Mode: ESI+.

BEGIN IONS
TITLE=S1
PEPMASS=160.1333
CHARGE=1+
55.0547 2 C4H7+
58.0656 5 C3H8N+
59.0496 1 C3H7O+
59.0733 4
60.0812 22 C3H10N+
67.0545 3 C5H7+
70.0654 6 C4H8N+
83.0492 1 C5H7O+
90.0550 1 C3H8NO2+
96.0807 4 C6H10N+
101.0597 11 C5H9O2+
113.0709 2
113.9636 1
114.0549 5
114.0913 8 C6H12NO+
133.0344 2
142.0863 3
160.1331 100 C8H18NO2+ (precursor)
END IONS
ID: Composition C8H18NO2+; not identified further. Estimated probability 1.00. tR 0.3 min.

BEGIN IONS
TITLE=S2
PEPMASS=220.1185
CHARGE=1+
60.0448 6
69.0702 4 C5H9+
72.0447 8 C3H6NO+
85.0649 8 C5H9O+
86.0965 6 C5H12N+
90.0550 100 C3H8NO2+
91.0583 3
95.0492 4 C6H7O+
98.0237 8 C4H4NO2+
103.0754 8 C5H11O2+ (*C(O)C(C)(C)CO)
116.0342 16 C4H6NO3+ (*C(=O)NCCC(=O)O)
124.0757 12 C7H10NO+
132.1019 5
142.0863 7 C7H12NO2+
184.0968 22 C9H14NO3+
202.1073 29 C9H16NO4+
203.1107 3
220.1181 30 C9H18NO5+ (precursor)
END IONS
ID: [M+H]+ of pantothenic acid (C9H17NO5); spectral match. C(O)(C(=O)NCCC(=O)O)C(C)(C)CO. Compound class: Organic oxygen compounds > Organooxygen compounds. tR 0.6 min.

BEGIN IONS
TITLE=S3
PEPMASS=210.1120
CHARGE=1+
55.0549 7 C4H7+
70.0655 55 C4H8N+
72.0811 11 C4H10N+
84.0445 16 C4H6NO+
84.0810 19 C5H10N+
86.0966 7 C5H12N+
87.0442 7 C4H7O2+
101.0598 9 C5H9O2+
110.0601 25 C6H8NO+
113.0710 11
120.0808 10 C8H10N+
148.1122 8 C10H14N+
164.1071 100 C10H14NO+
165.1098 8
167.0701 7 C9H11O3+
181.0977 16
192.1018 8 C11H14NO2+
210.1113 57 C11H16NO3+ (precursor)
END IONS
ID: C11H16NO3+; most likely C11H15NO3 as [M+H]+. No structure assigned. Estimated probability 0.88. tR 0.6 min.

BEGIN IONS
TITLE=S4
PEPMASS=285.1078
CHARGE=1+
70.0655 37 C4H8N+
84.0809 32 C5H10N+
110.0714 18
116.0707 23 C5H10NO2+
136.0758 18 C8H10NO+
164.0821 29
180.0656 52 C9H10NO3+
182.0812 40 C9H12NO3+
189.0329 23
207.0765 26 C10H11N2O3+
208.0606 100 C10H10NO4+
210.0875 73 C11H14O4+•
222.0763 36 C11H12NO4+
225.0871 45 C10H13N2O4+
232.0606 35 C12H10NO4+
238.1551 27
250.0708 81 C12H12NO5+
254.0771 48
END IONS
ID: Composition C12H17N2O6+; not identified further. Estimated probability 0.99. tR 0.6 min.

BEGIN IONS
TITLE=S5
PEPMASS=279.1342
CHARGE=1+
70.0655 21 C4H8N+ pyrrolinium (proline/pyrrolidine immonium)
72.0811 5 C4H10N+
84.0809 12 C5H10N+
86.0965 5 C5H12N+
91.0543 4 C7H7+ benzyl/tropylium
114.0550 4 C5H8NO2+ (*N1CCCC1C(=O)O)
116.0707 100 C5H10NO2+ (*N1CCCC1C(=O)O)
117.0740 5
119.0494 5 C8H7O+
120.0809 7 C8H10N+ phenylalanine immonium
132.0657 8 C5H10NO3+
136.0758 94 C8H10NO+ tyrosine immonium
137.0792 9
147.0442 3 C9H7O2+
220.1097 4
262.1090 4 C14H16NO4+
262.1539 6
279.1338 34 C14H19N2O4+ (precursor)
END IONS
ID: Level 2: tyrosyl-proline | C14H18N2O4 | [M+H]+ | NC(Cc1ccc(O)cc1)C(=O)N1CCCC1C(=O)O. tR 0.7 min.

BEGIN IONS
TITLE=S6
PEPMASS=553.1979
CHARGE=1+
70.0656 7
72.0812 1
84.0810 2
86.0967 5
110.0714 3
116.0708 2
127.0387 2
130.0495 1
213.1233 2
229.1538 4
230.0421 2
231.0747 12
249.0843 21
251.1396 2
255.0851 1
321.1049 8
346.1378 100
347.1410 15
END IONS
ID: No annotation. tR 0.8 min.

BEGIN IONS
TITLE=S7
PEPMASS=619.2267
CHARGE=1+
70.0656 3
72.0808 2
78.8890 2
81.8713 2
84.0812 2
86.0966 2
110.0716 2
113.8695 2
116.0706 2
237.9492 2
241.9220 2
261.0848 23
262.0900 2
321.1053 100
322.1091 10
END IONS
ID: No annotation. tR 0.9 min.

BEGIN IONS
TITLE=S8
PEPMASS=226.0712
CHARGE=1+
70.0655 47 C4H8N+
84.0809 11
94.0653 13 C6H8N+
126.0551 12 C6H8NO2+
136.0757 24 C8H10NO+
137.0708 13
139.0027 9
140.0707 7 C7H10NO2+
152.0707 38 C8H10NO2+
154.0865 9 C8H12NO2+
162.0552 8 C9H8NO2+
166.0492 9 C8H8NO3+
167.0703 11 C9H11O3+
180.0655 100 C9H10NO3+
181.0693 11
182.0812 34 C9H12NO3+
208.0605 18 C10H10NO4+
226.0712 94 C10H12NO5+ (precursor)
END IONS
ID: C10H12NO5+; most likely C10H11NO5 as [M+H]+. No structure assigned. Estimated probability 0.83. tR 0.9 min.

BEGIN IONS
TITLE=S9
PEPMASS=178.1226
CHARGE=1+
55.0548 1
55.9350 1
56.9654 1
58.0656 21 C3H8N+
59.0735 2
84.0808 3 C5H10N+
88.0216 1
91.0543 12 C7H7+
119.0492 47 C8H7O+
120.0525 5
120.0806 1
128.9509 3
135.9457 1
145.0280 2
146.9613 3
147.0440 1
148.0339 1
178.1227 100 C11H16NO+ (precursor)
END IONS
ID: Composition C11H16NO+; not identified further. Estimated probability 1.00. tR 0.9 min.
Candidates for C11H16NO [M]+, with the chance of each: (2-formylphenyl)methyl-trimethylazanium, C[N+](C)(C)Cc1ccccc1C=O, p=38%; (3-formylphenyl)methyl-trimethylazanium, C[N+](C)(C)Cc1cccc(C=O)c1, p=18%; trimethyl(phenacyl)azanium, C[N+](C)(C)CC(=O)c1ccccc1, p=8%; (4-formylphenyl)methyl-trimethylazanium, C[N+](C)(C)Cc1ccc(C=O)cc1, p=5%; something else, p=31%

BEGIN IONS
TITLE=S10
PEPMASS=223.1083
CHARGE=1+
58.0656 8 C3H8N+
79.0544 3 C6H7+ (*c1ccccc1)
84.0809 5 C5H10N+
91.0544 3 C7H7+ benzyl/tropylium
93.0700 7 C7H9+ (*Cc1ccccc1)
108.0444 3 C6H6NO+
119.0492 7 C8H7O+
120.0808 100 C8H10N+ phenylalanine immonium
121.0649 6 C8H9O+
121.0842 8
134.0597 3 C8H8NO+
163.0390 3 C9H7O3+
165.0547 11 C9H9O3+
166.0864 58 C9H12NO2+ (*NC(Cc1ccccc1)C(=O)O)
167.0899 6
177.1023 20 C10H13N2O+
178.1227 7
223.1085 5 C11H15N2O3+ (precursor)
END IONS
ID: Putatively Glycyl-L-phenylalanine (C11H14N2O3, [M+H]+): NCC(=O)NC(Cc1ccccc1)C(=O)O. tR 0.9 min.

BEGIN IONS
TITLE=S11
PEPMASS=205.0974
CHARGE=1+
72.0811 1
118.0651 7 C8H8N+
132.0808 4 C9H10N+
140.0706 2
144.0808 12 C10H10N+
145.0842 2
146.0600 74 C9H8NO+
147.0636 8
158.0812 5
159.0921 8 C10H11N2+
160.0957 1
170.0601 4 C11H8NO+
188.0705 100 C11H10NO2+
189.0740 14
205.0972 1 C11H13N2O2+ (precursor)
END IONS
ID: C11H12N2O2, seen as [M+H]+. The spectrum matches Tryptophan, NC(Cc1c[nH]c2ccccc12)C(=O)O (MSI level 2). The spectrum does not separate it from O=C(O)CNCc1c[nH]c2ccccc12. tR 1.0 min.

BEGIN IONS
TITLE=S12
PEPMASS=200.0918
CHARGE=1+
74.0967 10
82.0654 5 C5H8N+
84.0810 9 C5H10N+
114.0663 72
126.0913 21 C7H12NO+
128.9509 14
135.9453 5
136.0757 5 C8H10NO+
137.0601 6 C8H9O2+
137.0962 5
139.0757 8 C8H11O2+
146.9614 8
154.0863 100 C8H12NO2+
155.0897 9
176.9825 4
182.0452 7
182.0812 13 C9H12NO3+
200.0916 20 C9H14NO4+ (precursor)
END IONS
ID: Composition C9H14NO4+; not identified further. Estimated probability 1.00. tR 1.0 min.
Candidates for C9H13NO4 [M+H]+, with the chance of each: 1-(2-oxopropanoyl)piperidine-2-carboxylic acid, CC(=O)C(=O)N1CCCCC1C(=O)O, p=14%; something else, p=86%

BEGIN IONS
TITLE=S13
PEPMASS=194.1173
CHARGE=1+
56.9653 3
58.0656 19 C3H8N+
70.0654 4 C4H8N+
81.0337 2 C5H5O+
84.0810 4 C5H10N+
107.0492 6 C7H7O+
112.0869 2
129.0200 3
135.0441 51 C8H7O2+
136.0476 4
141.9701 2
142.9780 2
145.0281 5
149.0602 5 C9H9O2+
153.0547 7
170.9735 5
177.0545 11
194.1175 100 C11H16NO2+ (precursor)
END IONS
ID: Composition C11H16NO2+; not identified further. Estimated probability 1.00. tR 1.0 min.
Candidates for C11H16NO2 [M]+, with the chance of each: (4-carboxyphenyl)methyl-trimethylazanium, C[N+](C)(C)Cc1ccc(C(=O)O)cc1, p=30%; (3-carboxyphenyl)methyl-trimethylazanium, C[N+](C)(C)Cc1cccc(C(=O)O)c1, p=4%; something else, p=66%

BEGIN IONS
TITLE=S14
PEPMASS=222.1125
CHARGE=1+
58.0656 40 C3H8N+
84.0810 14 C5H10N+
91.0542 15 C7H7+
99.0442 31 C5H7O2+
105.0700 8 C8H9+
109.0649 15 C7H9O+
119.0493 44 C8H7O+
119.0856 12 C9H11+
123.0806 19 C8H11O+
135.0440 13 C8H7O2+
135.0804 9 C9H11O+
147.0805 22 C10H11O+
163.0385 15 C9H7O3+
163.1115 8 C11H15O+
165.0911 18 C10H13O2+
175.1119 9
178.1227 39 C11H16NO+
222.1126 100 C12H16NO3+ (precursor)
END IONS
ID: Composition C12H16NO3+; not identified further. Estimated probability 0.99. tR 1.1 min.

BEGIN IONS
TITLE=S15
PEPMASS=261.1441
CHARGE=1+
70.0655 6
84.0446 34 C4H6NO+
84.0810 10
86.0602 5 C4H8NO+
86.0966 100 C5H12N+
87.0998 6
116.1072 5
130.0499 16 C5H8NO3+
132.1020 75 C6H14NO2+
133.1053 5
144.0807 8
159.0919 8
198.1126 18 C10H16NO3+
202.1438 19
203.0816 5
244.1183 12 C11H18NO5+
245.0924 14
261.1471 12 C11H21N2O5+ (precursor)
END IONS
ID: Tentative: gamma-Glutamylleucine (C11H20N2O5, [M+H]+), CC(C)CC(NC(=O)CCC(N)C(=O)O)C(=O)O, or a close isomer. Belongs to Organic acids and derivatives / Carboxylic acids and derivatives. tR 1.1 min.

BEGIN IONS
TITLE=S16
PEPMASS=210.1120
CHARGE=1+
69.0701 7 C5H9+
70.0654 8 C4H8N+
84.0809 16 C5H10N+
86.0965 6 C5H12N+
96.0444 73 C5H6NO+
133.1011 6 C10H13+
148.1121 6 C10H14N+
149.0602 12 C9H9O2+
150.0656 7
152.0062 6
163.0749 6 C10H11O2+
164.1070 6 C10H14NO+
167.0705 7 C9H11O3+
168.0763 8
177.0542 6
191.0698 6
192.1022 7 C11H14NO2+
210.1122 100 C11H16NO3+ (precursor)
END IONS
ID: Composition C11H16NO3+; not identified further. Estimated probability 0.99. tR 1.3 min.

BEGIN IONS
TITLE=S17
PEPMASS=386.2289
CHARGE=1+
70.0655 2
83.0605 3 C4H7N2+
84.0808 2
86.0965 3
95.0604 8 C5H7N2+
97.0285 2
110.0713 41 C5H8N3+
111.0746 2
112.0869 6 C5H10N3+
132.1020 2
156.0769 18 C6H10N3O2+
192.0653 3
197.1283 2
243.1339 4
340.2232 22 C17H30N3O4+
341.2300 4
342.2400 2 C17H32N3O4+
386.2288 100 C18H32N3O6+ (precursor)
END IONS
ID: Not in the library, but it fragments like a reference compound (CCCCCC(C)NC(Cc1cnc[nH]1)C(=O)O) offset by +132.0423 = +C5H8O4. (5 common, 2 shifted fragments) That gives C18H31N3O6 ([M+H]+). Treat the relationship as a lead only. tR 1.5 min.

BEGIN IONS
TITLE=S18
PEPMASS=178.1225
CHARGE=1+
58.0656 19 C3H8N+
59.0734 2
84.0809 1
88.0217 1
91.0542 12 C7H7+
92.0578 1
117.0336 3
119.0492 47 C8H7O+
120.0525 4
128.9507 2
135.9454 1
136.0393 2
145.0282 9
146.0315 1
146.9612 1
147.0439 1
149.0595 2
178.1226 100 C11H16NO+ (precursor)
END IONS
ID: Composition C11H16NO+; not identified further. Estimated probability 1.00. tR 1.6 min.
Candidates for C11H16NO [M]+, with the chance of each: (3-formylphenyl)methyl-trimethylazanium, C[N+](C)(C)Cc1cccc(C=O)c1, p=34%; (2-formylphenyl)methyl-trimethylazanium, C[N+](C)(C)Cc1ccccc1C=O, p=27%; trimethyl(phenacyl)azanium, C[N+](C)(C)CC(=O)c1ccccc1, p=16%; (4-formylphenyl)methyl-trimethylazanium, C[N+](C)(C)Cc1ccc(C=O)cc1, p=4%; something else, p=19%

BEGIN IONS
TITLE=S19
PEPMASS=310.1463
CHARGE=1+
58.9954 1
70.0654 1
84.0809 1
86.9900 1
100.0215 13 C4H6NS+
105.0005 4 C3H5O2S+
144.0116 1
146.0270 65 C5H8NO2S+
147.0307 3
201.0906 1
264.1420 2
310.1464 100 C16H24NO3S+ (precursor)
END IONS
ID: Formula only (level 4): C16H23NO3S, [M+H]+. tR 1.7 min.

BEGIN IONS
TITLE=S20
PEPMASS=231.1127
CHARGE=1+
72.0811 6
74.0240 5 C2H4NO2+
84.0809 4
86.0966 4
118.0498 7
130.0651 17 C9H8N+ indolylmethyl (quinolinium)
132.1019 4
144.0808 7 C10H10N+
146.0600 13 C9H8NO+
154.0650 7 C11H8N+
158.0965 100 C11H12N+
159.1003 13
168.0808 18 C12H10N+
188.0705 31 C11H10NO2+
189.0740 5
214.0862 31 C13H12NO2+
215.0897 6
231.1125 17 C13H15N2O2+ (precursor)
END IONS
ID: [M+H]+, C13H14N2O2, CC1NC(C(=O)O)Cc2c1[nH]c1ccccc21, Tetrahydroharman-3-carboxylic acid [level 2]. Compound class: Alkaloids and derivatives / Harmala alkaloids. tR 1.7 min.

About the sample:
Source: Mus musculus
Mass spectrometer: Q Exactive
Study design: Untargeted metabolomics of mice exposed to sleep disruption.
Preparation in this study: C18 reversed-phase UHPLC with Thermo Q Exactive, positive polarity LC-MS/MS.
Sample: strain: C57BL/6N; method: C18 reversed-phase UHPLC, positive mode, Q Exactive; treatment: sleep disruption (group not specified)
Title: ONR MouseStudy
